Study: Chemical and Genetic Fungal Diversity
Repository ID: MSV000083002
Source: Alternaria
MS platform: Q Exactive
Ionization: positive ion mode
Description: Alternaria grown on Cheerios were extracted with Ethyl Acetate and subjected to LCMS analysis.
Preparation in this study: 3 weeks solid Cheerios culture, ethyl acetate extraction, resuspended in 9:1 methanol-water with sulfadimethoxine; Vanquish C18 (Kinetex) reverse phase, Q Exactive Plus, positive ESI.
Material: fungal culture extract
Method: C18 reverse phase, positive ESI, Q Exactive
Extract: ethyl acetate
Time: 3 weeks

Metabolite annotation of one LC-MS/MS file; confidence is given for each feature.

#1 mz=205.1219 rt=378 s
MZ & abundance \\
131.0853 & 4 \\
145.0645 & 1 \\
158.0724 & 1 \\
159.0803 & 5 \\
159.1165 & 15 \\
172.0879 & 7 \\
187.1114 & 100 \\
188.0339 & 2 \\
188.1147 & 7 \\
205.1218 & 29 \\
C13H17O2+; most likely C13H16O2 as [M+H]+. No structure assigned.
Peak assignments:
- 205.1218 precursor
- 187.1114 C13H15O+
- 159.1165 C12H15+
- 159.0803 C11H11O+

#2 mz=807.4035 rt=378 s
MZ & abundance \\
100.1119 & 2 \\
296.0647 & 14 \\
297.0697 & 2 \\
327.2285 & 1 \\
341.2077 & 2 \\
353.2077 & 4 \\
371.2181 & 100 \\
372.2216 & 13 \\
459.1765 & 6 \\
Unassigned.

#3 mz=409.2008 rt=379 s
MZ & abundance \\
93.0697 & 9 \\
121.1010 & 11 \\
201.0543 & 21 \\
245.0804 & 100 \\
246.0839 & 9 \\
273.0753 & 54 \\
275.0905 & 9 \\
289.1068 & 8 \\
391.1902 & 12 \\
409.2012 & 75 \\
Tentative composition C25H29O5+.
Peak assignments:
- 409.2012 precursor
- 391.1902 C25H27O4+
- 289.1068 C16H17O5+
- 275.0905 C15H15O5+
- 273.0753 C15H13O5+
- 245.0804 C14H13O4+
- 201.0543 C12H9O3+
- 121.1010 C9H13+
- 93.0697 C7H9+

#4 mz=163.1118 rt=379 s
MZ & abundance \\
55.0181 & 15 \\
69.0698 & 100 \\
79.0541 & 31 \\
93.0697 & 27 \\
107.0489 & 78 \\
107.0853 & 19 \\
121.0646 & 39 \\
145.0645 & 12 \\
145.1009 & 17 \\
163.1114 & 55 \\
Ion formula C11H15O+; adduct and structure open.
Peak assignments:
- 163.1114 precursor
- 145.1009 C11H13+
- 121.0646 C8H9O+
- 107.0853 C8H11+
- 107.0489 C7H7O+
- 93.0697 C7H9+
- 79.0541 C6H7+
- 69.0698 C5H9+
- 55.0181 C3H3O+

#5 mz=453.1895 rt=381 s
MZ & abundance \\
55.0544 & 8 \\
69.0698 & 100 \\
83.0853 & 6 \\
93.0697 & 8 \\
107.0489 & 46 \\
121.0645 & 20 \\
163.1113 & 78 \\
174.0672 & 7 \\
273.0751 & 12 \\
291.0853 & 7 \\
C26H29O7+; most likely C26H28O7 as [M+H]+. No structure assigned.
Structure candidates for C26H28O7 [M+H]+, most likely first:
- Bulgarialactone b, CCC(C)C=CC=CC=CC(=O)C=C(O)C1=C2C=C3CC(CO)OC=C3C(=O)C2(C)OC1=O: 44%
- none of these: 56%
Peak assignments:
- 291.0853 C15H15O6+
- 273.0751 C15H13O5+
- 163.1113 C11H15O+
- 121.0645 C8H9O+
- 107.0489 C7H7O+
- 93.0697 C7H9+
- 83.0853 C6H11+
- 69.0698 C5H9+
- 55.0544 C4H7+
